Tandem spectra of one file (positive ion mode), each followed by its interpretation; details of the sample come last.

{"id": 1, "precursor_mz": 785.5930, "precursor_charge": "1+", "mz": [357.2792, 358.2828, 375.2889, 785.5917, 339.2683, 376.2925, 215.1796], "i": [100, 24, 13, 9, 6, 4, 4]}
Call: Composition C48H81O8+; not identified further. Class: Steroids and steroid derivatives. Confidence 1.00. RT = 322 s.
Annotated peaks: m/z 339.2683 C24H35O+; m/z 357.2792 C24H37O2+; m/z 375.2889 C24H39O3+; m/z 785.5917 C48H81O8+ precursor

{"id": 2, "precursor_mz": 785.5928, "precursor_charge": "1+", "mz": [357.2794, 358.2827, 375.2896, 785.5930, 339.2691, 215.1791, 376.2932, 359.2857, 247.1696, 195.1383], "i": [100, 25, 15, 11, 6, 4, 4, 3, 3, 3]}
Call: Composition C48H81O8+; not identified further. Class: Steroids and steroid derivatives. Confidence 1.00. RT = 323 s.
Annotated peaks: m/z 215.1791 C16H23+; m/z 339.2691 C24H35O+; m/z 357.2794 C24H37O2+; m/z 375.2896 C24H39O3+; m/z 785.5930 C48H81O8+ precursor

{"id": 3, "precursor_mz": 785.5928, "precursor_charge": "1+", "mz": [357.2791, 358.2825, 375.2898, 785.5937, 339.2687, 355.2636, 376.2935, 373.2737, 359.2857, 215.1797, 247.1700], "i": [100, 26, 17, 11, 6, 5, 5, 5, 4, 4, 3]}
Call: Composition C48H81O8+; not identified further. Class: Steroids and steroid derivatives. Confidence 1.00. RT = 324 s.
Annotated peaks: m/z 339.2687 C24H35O+; m/z 355.2636 C24H35O2+; m/z 357.2791 C24H37O2+; m/z 373.2737 C24H37O3+; m/z 375.2898 C24H39O3+; m/z 785.5937 C48H81O8+ precursor

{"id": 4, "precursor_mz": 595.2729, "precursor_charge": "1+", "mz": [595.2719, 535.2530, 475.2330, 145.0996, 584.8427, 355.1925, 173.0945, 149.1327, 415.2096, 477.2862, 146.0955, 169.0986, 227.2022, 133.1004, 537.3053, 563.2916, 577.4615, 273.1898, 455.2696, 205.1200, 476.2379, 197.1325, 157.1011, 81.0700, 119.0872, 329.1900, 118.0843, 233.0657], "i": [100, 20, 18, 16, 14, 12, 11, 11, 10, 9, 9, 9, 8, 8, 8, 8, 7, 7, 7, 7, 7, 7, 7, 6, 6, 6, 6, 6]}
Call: Composition C28H44NaO12+; not identified further. Confidence 0.92. RT = 332 s.
Annotated peaks: m/z 81.0700 C6H9+; m/z 133.1004 C10H13+; m/z 149.1327 C11H17+; m/z 157.1011 C12H13+; m/z 173.0945 C10H14NaO+; m/z 197.1325 C15H17+; m/z 205.1200 C11H18NaO2+; m/z 233.0657 C9H13O7+; m/z 415.2096 C22H32NaO6+; m/z 475.2330 C26H35O8+; m/z 477.2862 C27H41O7+; m/z 595.2719 C28H44NaO12+ precursor

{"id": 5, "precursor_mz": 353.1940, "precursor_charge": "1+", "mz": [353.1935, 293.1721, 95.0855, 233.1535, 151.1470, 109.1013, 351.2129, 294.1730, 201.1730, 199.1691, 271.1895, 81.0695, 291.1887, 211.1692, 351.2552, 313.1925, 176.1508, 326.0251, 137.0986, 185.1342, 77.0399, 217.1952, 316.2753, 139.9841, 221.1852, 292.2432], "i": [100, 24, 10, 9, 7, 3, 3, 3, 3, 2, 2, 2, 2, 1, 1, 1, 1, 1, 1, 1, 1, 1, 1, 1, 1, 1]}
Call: Ion C17H30NaO6+, likely [M+Na]+ of C17H30O6; structure open. Confidence 0.96. RT = 335 s.
Possible structures for C17H30O6 [M+Na]+ (probability): (3,7-diacetyloxy-2,8-dimethylnonan-5-yl) acetate, CC(=O)OC(CC(OC(C)=O)C(C)C)CC(OC(C)=O)C(C)C 11%; 2,2-bis(acetyloxymethyl)nonyl acetate, CCCCCCCC(COC(C)=O)(COC(C)=O)COC(C)=O 11%; something else 78%
Annotated peaks: m/z 81.0695 C6H9+; m/z 95.0855 C7H11+; m/z 109.1013 C8H13+; m/z 199.1691 C12H23O2+; m/z 211.1692 C13H23O2+; m/z 233.1535 C15H21O2+; m/z 293.1721 C15H26NaO4+ (loss of C2H4O2); m/z 353.1935 C17H30NaO6+ precursor

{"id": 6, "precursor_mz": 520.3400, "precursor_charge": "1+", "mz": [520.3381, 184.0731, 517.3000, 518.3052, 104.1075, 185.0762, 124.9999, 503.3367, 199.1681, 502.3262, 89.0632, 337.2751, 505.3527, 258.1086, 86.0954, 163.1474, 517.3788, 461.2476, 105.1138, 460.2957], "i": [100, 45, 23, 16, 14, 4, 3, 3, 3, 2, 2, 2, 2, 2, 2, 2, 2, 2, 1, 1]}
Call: [M+H]+ of LPC 18:2, C26H50NO7P (rule-based lipid annotation). RT = 340 s.
Annotated peaks: m/z 104.1075 C5H14NO+; m/z 124.9999 C2H6O4P+; m/z 184.0731 C5H15NO4P+; m/z 337.2751 C21H37O3+; m/z 520.3381 C26H51NO7P+ precursor

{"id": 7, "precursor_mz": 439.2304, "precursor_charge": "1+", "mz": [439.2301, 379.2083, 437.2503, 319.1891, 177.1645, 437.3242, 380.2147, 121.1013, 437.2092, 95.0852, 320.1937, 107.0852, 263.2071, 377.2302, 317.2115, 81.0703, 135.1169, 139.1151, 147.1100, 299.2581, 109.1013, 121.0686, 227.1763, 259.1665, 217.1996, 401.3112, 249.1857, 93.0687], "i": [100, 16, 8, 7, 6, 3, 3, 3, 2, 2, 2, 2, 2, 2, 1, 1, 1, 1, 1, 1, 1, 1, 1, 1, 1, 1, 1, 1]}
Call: Ion C21H36NaO8+, likely [M+Na]+ of C21H36O8; structure open. Confidence 0.95. RT = 342 s.
Annotated peaks: m/z 81.0703 C6H9+; m/z 95.0852 C7H11+; m/z 107.0852 C8H11+; m/z 109.1013 C8H13+; m/z 121.1013 C9H13+; m/z 135.1169 C10H15+; m/z 177.1645 C13H21+; m/z 249.1857 C16H25O2+; m/z 259.1665 C15H24NaO2+; m/z 299.2581 C18H35O3+; m/z 317.2115 C20H29O3+; m/z 319.1891 C17H28NaO4+; m/z 377.2302 C20H34NaO5+ (loss of CH2O3); m/z 379.2083 C19H32NaO6+ (loss of C2H4O2); m/z 439.2301 C21H36NaO8+ precursor

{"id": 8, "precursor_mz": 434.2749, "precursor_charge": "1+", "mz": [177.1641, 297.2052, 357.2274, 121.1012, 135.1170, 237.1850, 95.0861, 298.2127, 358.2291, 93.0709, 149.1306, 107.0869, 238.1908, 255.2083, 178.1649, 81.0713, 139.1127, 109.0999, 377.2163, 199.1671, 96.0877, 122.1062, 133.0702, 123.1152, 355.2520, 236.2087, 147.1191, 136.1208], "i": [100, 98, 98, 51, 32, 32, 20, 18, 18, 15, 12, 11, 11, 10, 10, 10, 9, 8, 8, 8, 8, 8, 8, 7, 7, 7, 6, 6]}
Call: Ion C21H40NO8+, likely [M+NH4]+ of C21H36O8; structure open. Confidence 0.98. RT = 342 s.
Possible structures for C21H36O8 [M+NH4]+ (probability): [7-acetyloxy-4,4-bis(3-acetyloxypropyl)heptyl] acetate, CC(=O)OCCCC(CCCOC(C)=O)(CCCOC(C)=O)CCCOC(C)=O 7%; [(2S,3S,4R)-2,3,4-triacetyloxytridecyl] acetate, CCCCCCCCCC(OC(C)=O)C(OC(C)=O)C(COC(C)=O)OC(C)=O 5%; something else 88%
Annotated peaks: m/z 93.0709 C7H9+; m/z 95.0861 C7H11+; m/z 121.1012 C9H13+; m/z 135.1170 C10H15+; m/z 139.1127 C9H15O+; m/z 177.1641 C13H21+; m/z 237.1850 C15H25O2+; m/z 357.2274 C19H33O6+ (loss of C2H7NO2); m/z 377.2163 C18H33O8+ (loss of C3H7N)

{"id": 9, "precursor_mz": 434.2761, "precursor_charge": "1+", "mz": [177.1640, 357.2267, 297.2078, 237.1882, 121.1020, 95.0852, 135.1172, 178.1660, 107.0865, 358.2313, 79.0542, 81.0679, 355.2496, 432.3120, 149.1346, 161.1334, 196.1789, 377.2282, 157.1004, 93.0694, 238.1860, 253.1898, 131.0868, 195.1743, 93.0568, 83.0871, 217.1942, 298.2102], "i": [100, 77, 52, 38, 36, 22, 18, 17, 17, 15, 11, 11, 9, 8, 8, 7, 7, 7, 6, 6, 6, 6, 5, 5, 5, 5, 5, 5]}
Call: Ion C21H40NO8+, likely [M+NH4]+ of C21H36O8; structure open. Class: Carboxylic acids and derivatives. Confidence 0.98. RT = 343 s.
Possible structures for C21H36O8 [M+NH4]+ (probability): [7-acetyloxy-4,4-bis(3-acetyloxypropyl)heptyl] acetate, CC(=O)OCCCC(CCCOC(C)=O)(CCCOC(C)=O)CCCOC(C)=O 8%; [(2S,3S,4R)-2,3,4-triacetyloxytridecyl] acetate, CCCCCCCCCC(OC(C)=O)C(OC(C)=O)C(COC(C)=O)OC(C)=O 5%; something else 87%
Annotated peaks: m/z 79.0542 C6H7+; m/z 93.0694 C7H9+; m/z 95.0852 C7H11+; m/z 107.0865 C8H11+; m/z 121.1020 C9H13+; m/z 135.1172 C10H15+; m/z 157.1004 C12H13+; m/z 161.1334 C12H17+; m/z 177.1640 C13H21+; m/z 195.1743 C13H23O+; m/z 357.2267 C19H33O6+ (loss of C2H7NO2)

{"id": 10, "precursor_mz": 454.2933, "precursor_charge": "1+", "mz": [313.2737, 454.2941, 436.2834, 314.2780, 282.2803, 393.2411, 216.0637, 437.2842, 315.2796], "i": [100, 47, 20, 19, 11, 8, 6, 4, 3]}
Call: LPE 16:0, C21H44NO7P, [M+H]+; lysophosphatidylethanolamine by its class-specific fragments. Branching and the place of the chain on the backbone are not determined. RT = 348 s.
Annotated peaks: m/z 216.0637 C5H15NO6P+; m/z 282.2803 C18H36NO+; m/z 313.2737 C19H37O3+; m/z 393.2411 C19H38O6P+ (loss of C2H7NO); m/z 436.2834 C21H43NO6P+ (loss of H2O); m/z 454.2941 C21H45NO7P+ precursor

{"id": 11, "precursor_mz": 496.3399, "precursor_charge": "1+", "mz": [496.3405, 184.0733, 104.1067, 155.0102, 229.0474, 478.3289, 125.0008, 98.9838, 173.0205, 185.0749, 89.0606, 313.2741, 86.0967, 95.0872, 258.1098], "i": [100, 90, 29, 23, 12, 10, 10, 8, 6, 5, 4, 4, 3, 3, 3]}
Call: Level 3: LPC 16:0 | C24H50NO7P | [M+H]+. RT = 351 s.
Annotated peaks: m/z 98.9838 H4O4P+; m/z 104.1067 C5H14NO+; m/z 125.0008 C2H6O4P+; m/z 155.0102 C3H8O5P+; m/z 173.0205 C3H10O6P+; m/z 184.0733 C5H15NO4P+; m/z 229.0474 C6H14O7P+; m/z 313.2741 C19H37O3+; m/z 478.3289 C24H49NO6P+ (loss of H2O); m/z 496.3405 C24H51NO7P+ precursor

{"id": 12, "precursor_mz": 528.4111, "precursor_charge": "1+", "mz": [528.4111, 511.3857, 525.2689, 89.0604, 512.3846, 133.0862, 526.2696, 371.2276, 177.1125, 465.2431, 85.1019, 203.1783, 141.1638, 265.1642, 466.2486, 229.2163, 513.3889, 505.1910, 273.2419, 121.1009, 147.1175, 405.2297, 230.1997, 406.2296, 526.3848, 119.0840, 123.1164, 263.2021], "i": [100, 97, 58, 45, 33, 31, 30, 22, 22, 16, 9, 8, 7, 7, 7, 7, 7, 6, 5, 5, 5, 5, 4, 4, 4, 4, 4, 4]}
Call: Ion C26H58NO9+, likely [M+NH4]+ of C26H54O9; structure open. Class: Organooxygen compounds. Confidence 0.98. RT = 354 s.
Possible structures for C26H54O9 [M+NH4]+ (probability): CCCCCCCCCCOCCOCCOCCOCCOCCOCCOCCOCCO 45%; CC(C)CCCCCCCOCCOCCOCCOCCOCCOCCOCCOCCO 5%; CCCCCC(CCC)COCCOCCOCCOCCOCCOCCOCCOCCO 4%; something else 46%
Annotated peaks: m/z 85.1019 C6H13+; m/z 89.0604 C4H9O2+; m/z 121.1009 C9H13+; m/z 123.1164 C9H15+; m/z 133.0862 C6H13O3+; m/z 141.1638 C10H21+; m/z 147.1175 C11H15+; m/z 177.1125 C8H17O4+; m/z 229.2163 C14H29O2+; m/z 265.1642 C12H25O6+; m/z 273.2419 C16H33O3+; m/z 371.2276 C16H35O9+; m/z 511.3857 C26H55O9+ (loss of NH3); m/z 528.4111 C26H58NO9+ precursor

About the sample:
Sample origin: Homo sapiens
MS platform: maXis
Study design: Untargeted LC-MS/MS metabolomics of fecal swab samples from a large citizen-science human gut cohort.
Clinical group: unhealthy (not otherwise specified)
Extract: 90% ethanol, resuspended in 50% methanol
Material: feces
Title: AmericanGut3K dataset
Keywords: Fecal
Repository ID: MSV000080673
